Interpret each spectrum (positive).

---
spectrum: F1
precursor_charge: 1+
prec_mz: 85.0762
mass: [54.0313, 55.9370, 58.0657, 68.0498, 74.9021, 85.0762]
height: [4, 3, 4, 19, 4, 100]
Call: Ion C4H9N2+, likely [M+H]+ of C4H8N2; structure open. Retention time: 475 s.
Possible structures for C4H8N2 [M+H]+ (probability): 2-(azirin-1-yl)ethanamine, NCCN1C=C1 (in silico): 10%; buta-1,3-diene-2,3-diamine, C=C(N)C(=C)N: 7%; other: 83%
Fragment ions: 58.0657 C3H8N+ (HCN lost); 68.0498 C4H6N+ (NH3 lost); 85.0762 precursor

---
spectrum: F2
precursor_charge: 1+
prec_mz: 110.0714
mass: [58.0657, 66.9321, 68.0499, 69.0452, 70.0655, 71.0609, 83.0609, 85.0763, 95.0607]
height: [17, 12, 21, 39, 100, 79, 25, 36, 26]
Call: The ion is C5H8N3+. Retention time: 476 s.
Fragment ions: 68.0499 C4H6N+ (CH2N2 lost); 69.0452 C3H5N2+ (C2H3N lost); 70.0655 C4H8N+ (CN2 lost); 71.0609 C3H7N2+ (C2HN lost); 83.0609 C4H7N2+ (HCN lost)

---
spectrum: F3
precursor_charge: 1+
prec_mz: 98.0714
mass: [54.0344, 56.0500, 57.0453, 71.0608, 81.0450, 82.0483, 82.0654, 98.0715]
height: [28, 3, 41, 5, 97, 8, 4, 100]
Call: The ion is C4H8N3+. Retention time: 477 s.
Fragment ions: 54.0344 C3H4N+ (CH4N2 lost); 57.0453 C2H5N2+ (C2H3N lost); 71.0608 C3H7N2+ (HCN lost); 81.0450 C4H5N2+ (NH3 lost); 98.0715 precursor

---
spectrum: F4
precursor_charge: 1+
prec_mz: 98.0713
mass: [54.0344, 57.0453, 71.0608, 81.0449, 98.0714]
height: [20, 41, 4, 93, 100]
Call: The ion is C4H8N3+. Retention time: 478 s.
Fragment ions: 54.0344 C3H4N+ (CH4N2 lost); 57.0453 C2H5N2+ (C2H3N lost); 81.0449 C4H5N2+ (NH3 lost); 98.0714 precursor

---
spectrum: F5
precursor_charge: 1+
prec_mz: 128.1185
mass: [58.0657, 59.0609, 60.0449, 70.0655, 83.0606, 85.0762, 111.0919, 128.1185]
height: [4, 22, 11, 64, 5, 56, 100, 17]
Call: The ion is C6H14N3+. Retention time: 481 s.
Possible structures for C6H13N3 [M+H]+ (probability): 2-(2-methyl-4,5-dihydroimidazol-1-yl)ethanamine, CC1=NCCN1CCN: 10%; other: 90%
Fragment ions: 59.0609 C2H7N2+ (C4H7N lost); 70.0655 C4H8N+ (C2H6N2 lost); 83.0606 C4H7N2+ (C2H7N lost); 85.0762 C4H9N2+ (C2H5N lost); 111.0919 C6H11N2+ (NH3 lost); 128.1185 precursor

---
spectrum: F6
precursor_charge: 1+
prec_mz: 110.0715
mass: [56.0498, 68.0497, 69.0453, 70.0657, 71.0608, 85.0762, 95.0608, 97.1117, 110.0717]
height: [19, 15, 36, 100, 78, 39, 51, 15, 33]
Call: The ion is C5H8N3+. Retention time: 481 s.
Fragment ions: 56.0498 C3H6N+ (C2H2N2 lost); 68.0497 C4H6N+ (CH2N2 lost); 69.0453 C3H5N2+ (C2H3N lost); 70.0657 C4H8N+ (CN2 lost); 71.0608 C3H7N2+ (C2HN lost); 110.0717 precursor

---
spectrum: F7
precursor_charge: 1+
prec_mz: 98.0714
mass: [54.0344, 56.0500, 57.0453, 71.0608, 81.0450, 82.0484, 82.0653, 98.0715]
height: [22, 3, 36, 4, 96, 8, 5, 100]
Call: The ion is C4H8N3+. Retention time: 482 s.
Fragment ions: 54.0344 C3H4N+ (CH4N2 lost); 57.0453 C2H5N2+ (C2H3N lost); 71.0608 C3H7N2+ (HCN lost); 81.0450 C4H5N2+ (NH3 lost); 98.0715 precursor

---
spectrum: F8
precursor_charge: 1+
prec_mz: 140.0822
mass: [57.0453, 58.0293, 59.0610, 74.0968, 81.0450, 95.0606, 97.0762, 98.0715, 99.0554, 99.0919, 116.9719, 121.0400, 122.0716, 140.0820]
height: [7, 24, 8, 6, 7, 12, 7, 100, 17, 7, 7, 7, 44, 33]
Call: Ion C6H10N3O+, likely [M+H]+ of C6H9N3O; structure open. Retention time: 483 s.
Fragment ions: 57.0453 C2H5N2+ (C4H5NO lost); 58.0293 C2H4NO+ (C4H6N2 lost); 59.0610 C2H7N2+ (C4H3NO lost); 81.0450 C4H5N2+ (C2H5NO lost); 95.0606 C5H7N2+ (CH3NO lost); 97.0762 C5H9N2+ (HNCO lost); 98.0715 C4H8N3+ (C2H2O lost); 99.0554 C4H7N2O+ (C2H3N lost); 122.0716 C6H8N3+ (H2O lost); 140.0820 precursor

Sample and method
Sample origin: Homo sapiens
Mass spectrometer: Q Exactive
Preparation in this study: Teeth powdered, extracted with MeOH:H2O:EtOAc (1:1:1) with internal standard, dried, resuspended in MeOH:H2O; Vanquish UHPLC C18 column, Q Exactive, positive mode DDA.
Treatment: no bleaching (control)
Method: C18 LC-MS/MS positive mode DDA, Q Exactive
Material: tooth crown (enamel and dentin)
Study: phase 3 300 human teeth samples
Keywords: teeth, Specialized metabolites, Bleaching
